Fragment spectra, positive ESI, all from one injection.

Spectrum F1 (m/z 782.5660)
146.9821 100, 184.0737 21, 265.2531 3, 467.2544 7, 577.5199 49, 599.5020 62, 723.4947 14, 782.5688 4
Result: Lipid PC 34:1 (C42H82NO8P, [M+Na]+); chains and positions are not fixed. Elutes at 20.5 min.
Fragment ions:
- m/z 146.9821 C2H5NaO4P+
- m/z 467.2544 C23H41NaO6P+
- m/z 723.4947 C39H73NaO8P+ (loss of C3H9N)
- m/z 782.5688 precursor

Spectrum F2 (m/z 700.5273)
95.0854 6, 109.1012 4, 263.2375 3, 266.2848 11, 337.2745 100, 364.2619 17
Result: Lipid PE O-34:3 (C39H74NO7P, [M+H]+), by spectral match. Elutes at 20.5 min.
Fragment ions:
- m/z 95.0854 C7H11+
- m/z 109.1012 C8H13+
- m/z 263.2375 C18H31O+
- m/z 266.2848 C18H36N+
- m/z 337.2745 C21H37O3+
- m/z 364.2619 C18H39NO4P+

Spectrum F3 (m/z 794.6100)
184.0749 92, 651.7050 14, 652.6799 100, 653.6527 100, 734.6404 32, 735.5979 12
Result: [M+H]+ of PC O-38:5, C46H84NO7P (rule-based lipid annotation). Elutes at 20.7 min.

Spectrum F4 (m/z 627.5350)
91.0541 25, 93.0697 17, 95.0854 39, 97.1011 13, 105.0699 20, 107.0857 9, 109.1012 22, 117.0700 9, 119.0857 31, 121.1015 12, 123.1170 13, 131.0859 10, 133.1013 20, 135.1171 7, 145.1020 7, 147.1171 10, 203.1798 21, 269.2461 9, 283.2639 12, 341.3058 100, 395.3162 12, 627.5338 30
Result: Likely formula C41H72O5 ([M+H-H2O]+, ion C41H71O4+). Class: Glycerolipids. Elutes at 21.2 min.
Fragment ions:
- m/z 91.0541 C7H7+
- m/z 93.0697 C7H9+
- m/z 95.0854 C7H11+
- m/z 97.1011 C7H13+
- m/z 105.0699 C8H9+
- m/z 107.0857 C8H11+
- m/z 109.1012 C8H13+
- m/z 117.0700 C9H9+
- m/z 119.0857 C9H11+
- m/z 121.1015 C9H13+
- m/z 123.1170 C9H15+
- m/z 131.0859 C10H11+
- m/z 133.1013 C10H13+
- m/z 135.1171 C10H15+
- m/z 145.1020 C11H13+
- m/z 147.1171 C11H15+
- m/z 203.1798 C15H23+
- m/z 283.2639 C18H35O2+
- m/z 341.3058 C21H41O3+
- m/z 395.3162 C24H43O4+
- m/z 627.5338 precursor

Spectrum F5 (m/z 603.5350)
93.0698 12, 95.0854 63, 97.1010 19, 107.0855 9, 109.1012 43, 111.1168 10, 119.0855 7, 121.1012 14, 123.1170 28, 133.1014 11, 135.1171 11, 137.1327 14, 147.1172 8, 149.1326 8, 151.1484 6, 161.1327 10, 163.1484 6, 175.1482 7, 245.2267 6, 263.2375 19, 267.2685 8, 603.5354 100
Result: Likely formula C39H72O5 ([M+H-H2O]+, ion C39H71O4+). Elutes at 21.2 min.
Fragment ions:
- m/z 93.0698 C7H9+
- m/z 95.0854 C7H11+
- m/z 97.1010 C7H13+
- m/z 107.0855 C8H11+
- m/z 109.1012 C8H13+
- m/z 111.1168 C8H15+
- m/z 119.0855 C9H11+
- m/z 121.1012 C9H13+
- m/z 123.1170 C9H15+
- m/z 133.1014 C10H13+
- m/z 135.1171 C10H15+
- m/z 137.1327 C10H17+
- m/z 147.1172 C11H15+
- m/z 149.1326 C11H17+
- m/z 151.1484 C11H19+
- m/z 161.1327 C12H17+
- m/z 163.1484 C12H19+
- m/z 175.1482 C13H19+
- m/z 245.2267 C18H29+
- m/z 263.2375 C18H31O+
- m/z 267.2685 C18H35O+
- m/z 603.5354 precursor

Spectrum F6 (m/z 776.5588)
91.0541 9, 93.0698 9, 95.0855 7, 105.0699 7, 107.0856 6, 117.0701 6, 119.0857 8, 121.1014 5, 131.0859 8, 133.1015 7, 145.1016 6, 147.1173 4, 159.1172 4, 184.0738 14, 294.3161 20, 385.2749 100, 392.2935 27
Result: Ion formula C45H79NO7P+; adduct and structure open. Class: Glycerophospholipids. Elutes at 21.5 min.
Fragment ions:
- m/z 91.0541 C7H7+
- m/z 93.0698 C7H9+
- m/z 95.0855 C7H11+
- m/z 105.0699 C8H9+
- m/z 107.0856 C8H11+
- m/z 117.0701 C9H9+
- m/z 119.0857 C9H11+
- m/z 121.1014 C9H13+
- m/z 131.0859 C10H11+
- m/z 133.1015 C10H13+
- m/z 145.1016 C11H13+
- m/z 159.1172 C12H15+
- m/z 184.0738 C5H15NO4P+
- m/z 294.3161 C20H40N+
- m/z 385.2749 C25H37O3+

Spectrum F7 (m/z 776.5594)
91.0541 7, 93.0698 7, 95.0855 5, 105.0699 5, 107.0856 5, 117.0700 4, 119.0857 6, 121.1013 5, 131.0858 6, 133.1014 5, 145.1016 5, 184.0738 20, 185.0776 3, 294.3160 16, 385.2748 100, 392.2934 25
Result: Ion formula C45H79NO7P+; adduct and structure open. Elutes at 21.6 min.
Fragment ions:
- m/z 91.0541 C7H7+
- m/z 93.0698 C7H9+
- m/z 95.0855 C7H11+
- m/z 105.0699 C8H9+
- m/z 107.0856 C8H11+
- m/z 119.0857 C9H11+
- m/z 121.1013 C9H13+
- m/z 131.0858 C10H11+
- m/z 133.1014 C10H13+
- m/z 145.1016 C11H13+
- m/z 184.0738 C5H15NO4P+
- m/z 294.3160 C20H40N+
- m/z 385.2748 C25H37O3+

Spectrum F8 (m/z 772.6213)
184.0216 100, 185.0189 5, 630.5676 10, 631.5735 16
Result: Not annotated. Elutes at 21.6 min.

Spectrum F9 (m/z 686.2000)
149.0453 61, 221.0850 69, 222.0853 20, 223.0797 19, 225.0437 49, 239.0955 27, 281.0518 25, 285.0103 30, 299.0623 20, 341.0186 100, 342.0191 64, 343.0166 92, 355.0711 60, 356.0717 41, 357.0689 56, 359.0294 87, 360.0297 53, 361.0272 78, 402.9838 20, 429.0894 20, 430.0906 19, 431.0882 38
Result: Unassigned. Elutes at 21.7 min.

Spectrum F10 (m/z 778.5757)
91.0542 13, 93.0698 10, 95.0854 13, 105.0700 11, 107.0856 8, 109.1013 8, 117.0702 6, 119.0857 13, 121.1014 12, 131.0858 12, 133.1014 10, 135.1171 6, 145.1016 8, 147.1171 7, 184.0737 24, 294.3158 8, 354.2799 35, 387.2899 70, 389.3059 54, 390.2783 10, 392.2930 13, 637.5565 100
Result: Ion formula C45H81NO7P+; adduct and structure open. Elutes at 21.7 min.
Fragment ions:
- m/z 91.0542 C7H7+
- m/z 93.0698 C7H9+
- m/z 95.0854 C7H11+
- m/z 105.0700 C8H9+
- m/z 107.0856 C8H11+
- m/z 109.1013 C8H13+
- m/z 117.0702 C9H9+
- m/z 119.0857 C9H11+
- m/z 121.1014 C9H13+
- m/z 131.0858 C10H11+
- m/z 133.1014 C10H13+
- m/z 135.1171 C10H15+
- m/z 145.1016 C11H13+
- m/z 147.1171 C11H15+
- m/z 184.0737 C5H15NO4P+
- m/z 294.3158 C20H40N+
- m/z 354.2799 C24H36NO+
- m/z 387.2899 C25H39O3+
- m/z 389.3059 C25H41O3+
- m/z 392.2930 C20H43NO4P+
- m/z 637.5565 C43H73O3+

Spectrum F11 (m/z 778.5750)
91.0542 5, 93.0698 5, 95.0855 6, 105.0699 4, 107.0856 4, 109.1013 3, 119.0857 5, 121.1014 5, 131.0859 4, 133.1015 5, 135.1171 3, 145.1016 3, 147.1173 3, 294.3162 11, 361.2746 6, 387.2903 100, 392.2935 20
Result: Ion formula C45H81NO7P+; adduct and structure open. Elutes at 21.9 min.
Fragment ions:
- m/z 91.0542 C7H7+
- m/z 93.0698 C7H9+
- m/z 95.0855 C7H11+
- m/z 107.0856 C8H11+
- m/z 119.0857 C9H11+
- m/z 121.1014 C9H13+
- m/z 131.0859 C10H11+
- m/z 133.1015 C10H13+
- m/z 294.3162 C20H40N+
- m/z 361.2746 C23H37O3+
- m/z 387.2903 C25H39O3+

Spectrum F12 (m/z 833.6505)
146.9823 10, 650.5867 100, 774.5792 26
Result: Likely formula C47H91N2O6P ([M+Na]+, ion C47H91N2NaO6P+). Elutes at 22.3 min.
Fragment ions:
- m/z 146.9823 C2H5NaO4P+
- m/z 774.5792 C44H82NNaO6P+ (loss of C3H9N)

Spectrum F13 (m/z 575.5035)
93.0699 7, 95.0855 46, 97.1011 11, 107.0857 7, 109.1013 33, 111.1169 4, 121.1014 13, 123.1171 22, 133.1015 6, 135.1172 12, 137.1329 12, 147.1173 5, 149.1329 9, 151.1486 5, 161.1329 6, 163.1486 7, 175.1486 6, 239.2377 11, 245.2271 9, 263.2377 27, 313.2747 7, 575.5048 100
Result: Ion formula C37H67O4+; adduct and structure open. Class: Glycerolipids. Elutes at 22.3 min.
Fragment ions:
- m/z 93.0699 C7H9+
- m/z 95.0855 C7H11+
- m/z 97.1011 C7H13+
- m/z 107.0857 C8H11+
- m/z 109.1013 C8H13+
- m/z 111.1169 C8H15+
- m/z 121.1014 C9H13+
- m/z 123.1171 C9H15+
- m/z 133.1015 C10H13+
- m/z 135.1172 C10H15+
- m/z 137.1329 C10H17+
- m/z 147.1173 C11H15+
- m/z 149.1329 C11H17+
- m/z 151.1486 C11H19+
- m/z 161.1329 C12H17+
- m/z 163.1486 C12H19+
- m/z 175.1486 C13H19+
- m/z 239.2377 C16H31O+
- m/z 245.2271 C18H29+
- m/z 263.2377 C18H31O+
- m/z 313.2747 C19H37O3+
- m/z 575.5048 precursor

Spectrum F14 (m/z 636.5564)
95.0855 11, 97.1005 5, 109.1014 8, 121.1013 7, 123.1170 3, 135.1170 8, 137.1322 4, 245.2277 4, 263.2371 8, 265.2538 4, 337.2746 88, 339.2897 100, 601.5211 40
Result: DG 18:1_18:2, C39H70O5, [M+NH4]+; diacylglycerol by its class-specific fragments. Elutes at 22.4 min.
Fragment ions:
- m/z 95.0855 C7H11+
- m/z 97.1005 C7H13+
- m/z 109.1014 C8H13+
- m/z 121.1013 C9H13+
- m/z 135.1170 C10H15+
- m/z 245.2277 C18H29+
- m/z 263.2371 C18H31O+
- m/z 337.2746 C21H37O3+
- m/z 339.2897 C21H39O3+
- m/z 601.5211 C39H69O4+ (loss of H2O + NH3)

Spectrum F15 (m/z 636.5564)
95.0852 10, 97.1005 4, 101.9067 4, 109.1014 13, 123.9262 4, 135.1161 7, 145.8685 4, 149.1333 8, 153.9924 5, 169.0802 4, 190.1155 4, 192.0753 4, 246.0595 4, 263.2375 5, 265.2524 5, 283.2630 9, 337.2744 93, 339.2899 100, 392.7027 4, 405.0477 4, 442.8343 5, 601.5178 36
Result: Fragments are those of a diacylglycerol. Mass fits DG 18:1_18:2, C39H70O5, as [M+NH4]+. Double-bond positions are not determined. Elutes at 22.6 min.
Fragment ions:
- m/z 95.0852 C7H11+
- m/z 97.1005 C7H13+
- m/z 109.1014 C8H13+
- m/z 135.1161 C10H15+
- m/z 149.1333 C11H17+
- m/z 263.2375 C18H31O+
- m/z 265.2524 C18H33O+
- m/z 283.2630 C18H35O2+
- m/z 337.2744 C21H37O3+
- m/z 339.2899 C21H39O3+
- m/z 601.5178 C39H69O4+ (loss of H2O + NH3)

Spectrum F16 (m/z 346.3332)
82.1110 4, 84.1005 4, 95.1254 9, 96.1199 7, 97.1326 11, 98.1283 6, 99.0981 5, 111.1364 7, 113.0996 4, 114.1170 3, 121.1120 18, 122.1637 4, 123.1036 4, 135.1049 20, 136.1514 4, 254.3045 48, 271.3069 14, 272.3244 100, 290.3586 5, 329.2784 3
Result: Unknown. Elutes at 22.7 min.

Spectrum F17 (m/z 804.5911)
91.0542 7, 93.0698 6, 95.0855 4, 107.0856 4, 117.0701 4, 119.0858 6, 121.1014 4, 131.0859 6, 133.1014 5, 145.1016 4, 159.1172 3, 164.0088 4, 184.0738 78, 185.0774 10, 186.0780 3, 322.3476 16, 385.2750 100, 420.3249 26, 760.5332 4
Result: Ion formula C47H83NO7P+; adduct and structure open. Class: Glycerophospholipids. Elutes at 22.8 min.
Fragment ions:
- m/z 91.0542 C7H7+
- m/z 93.0698 C7H9+
- m/z 95.0855 C7H11+
- m/z 107.0856 C8H11+
- m/z 119.0858 C9H11+
- m/z 121.1014 C9H13+
- m/z 131.0859 C10H11+
- m/z 133.1014 C10H13+
- m/z 145.1016 C11H13+
- m/z 184.0738 C5H15NO4P+
- m/z 322.3476 C22H44N+
- m/z 385.2750 C25H37O3+

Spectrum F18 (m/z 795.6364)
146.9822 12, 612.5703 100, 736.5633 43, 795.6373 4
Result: Likely formula C44H89N2O6P ([M+Na]+, ion C44H89N2NaO6P+). Elutes at 22.8 min.
Fragment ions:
- m/z 146.9822 C2H5NaO4P+
- m/z 736.5633 C41H80NNaO6P+ (loss of C3H9N)
- m/z 795.6373 precursor

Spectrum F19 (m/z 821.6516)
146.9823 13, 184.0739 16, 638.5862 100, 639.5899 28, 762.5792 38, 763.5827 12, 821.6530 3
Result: Likely formula C46H91N2O6P ([M+Na]+, ion C46H91N2NaO6P+). Elutes at 22.8 min.
Fragment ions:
- m/z 146.9823 C2H5NaO4P+
- m/z 762.5792 C43H82NNaO6P+ (loss of C3H9N)
- m/z 821.6530 precursor

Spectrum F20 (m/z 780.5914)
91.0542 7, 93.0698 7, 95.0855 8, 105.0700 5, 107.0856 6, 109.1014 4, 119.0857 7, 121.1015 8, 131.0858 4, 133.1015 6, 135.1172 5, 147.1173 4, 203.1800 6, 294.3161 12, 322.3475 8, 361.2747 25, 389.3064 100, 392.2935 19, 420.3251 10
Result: Ion formula C45H83NO7P+; adduct and structure open. Elutes at 22.9 min.
Fragment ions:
- m/z 91.0542 C7H7+
- m/z 93.0698 C7H9+
- m/z 95.0855 C7H11+
- m/z 105.0700 C8H9+
- m/z 107.0856 C8H11+
- m/z 109.1014 C8H13+
- m/z 119.0857 C9H11+
- m/z 121.1015 C9H13+
- m/z 131.0858 C10H11+
- m/z 133.1015 C10H13+
- m/z 135.1172 C10H15+
- m/z 203.1800 C15H23+
- m/z 294.3161 C20H40N+
- m/z 322.3475 C22H44N+
- m/z 361.2747 C23H37O3+
- m/z 389.3064 C25H41O3+

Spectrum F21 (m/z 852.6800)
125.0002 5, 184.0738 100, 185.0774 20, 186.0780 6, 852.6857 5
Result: ether phosphatidylcholine; PC O-42:4; C50H94NO7P; [M+H]+. Elutes at 22.9 min.
Fragment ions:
- m/z 125.0002 C2H6O4P+
- m/z 184.0738 C5H15NO4P+
- m/z 852.6857 precursor

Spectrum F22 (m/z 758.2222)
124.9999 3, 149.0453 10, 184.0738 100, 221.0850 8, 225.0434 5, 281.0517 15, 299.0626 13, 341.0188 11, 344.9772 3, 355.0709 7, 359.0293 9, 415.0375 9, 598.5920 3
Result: Unassigned. Elutes at 22.9 min.

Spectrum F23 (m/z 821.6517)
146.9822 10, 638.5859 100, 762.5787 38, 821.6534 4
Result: Likely formula C46H91N2O6P ([M+Na]+, ion C46H91N2NaO6P+). Elutes at 22.9 min.
Fragment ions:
- m/z 146.9822 C2H5NaO4P+
- m/z 762.5787 C43H82NNaO6P+ (loss of C3H9N)
- m/z 821.6534 precursor

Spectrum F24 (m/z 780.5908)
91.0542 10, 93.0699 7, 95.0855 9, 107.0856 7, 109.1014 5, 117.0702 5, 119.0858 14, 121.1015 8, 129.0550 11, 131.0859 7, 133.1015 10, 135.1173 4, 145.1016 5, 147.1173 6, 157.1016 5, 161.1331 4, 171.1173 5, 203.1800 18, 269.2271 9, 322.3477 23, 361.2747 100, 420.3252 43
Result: Ion formula C45H83NO7P+; adduct and structure open. Class: Glycerophospholipids. Elutes at 23.0 min.
Fragment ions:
- m/z 91.0542 C7H7+
- m/z 93.0699 C7H9+
- m/z 95.0855 C7H11+
- m/z 107.0856 C8H11+
- m/z 109.1014 C8H13+
- m/z 117.0702 C9H9+
- m/z 119.0858 C9H11+
- m/z 121.1015 C9H13+
- m/z 129.0550 C6H9O3+
- m/z 131.0859 C10H11+
- m/z 133.1015 C10H13+
- m/z 145.1016 C11H13+
- m/z 147.1173 C11H15+
- m/z 157.1016 C12H13+
- m/z 171.1173 C13H15+
- m/z 203.1800 C15H23+
- m/z 269.2271 C20H29+
- m/z 322.3477 C22H44N+
- m/z 361.2747 C23H37O3+

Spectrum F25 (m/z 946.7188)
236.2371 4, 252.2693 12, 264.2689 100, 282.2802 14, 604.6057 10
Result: Likely formula C52H99NO13 ([M+H]+, ion C52H100NO13+). Elutes at 23.1 min.
Fragment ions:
- m/z 236.2371 C16H30N+
- m/z 252.2693 C17H34N+
- m/z 264.2689 C18H34N+
- m/z 282.2802 C18H36NO+
- m/z 604.6057 C40H78NO2+

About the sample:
Sample origin: Homo sapiens
Acquired on: LTQ Velos ETD
Study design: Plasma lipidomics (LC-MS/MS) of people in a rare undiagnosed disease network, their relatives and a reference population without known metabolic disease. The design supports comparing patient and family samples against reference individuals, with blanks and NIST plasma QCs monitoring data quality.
Material: blood plasma
Clinical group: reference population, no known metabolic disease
Method: LC-MS/MS lipidomics positive mode
Study: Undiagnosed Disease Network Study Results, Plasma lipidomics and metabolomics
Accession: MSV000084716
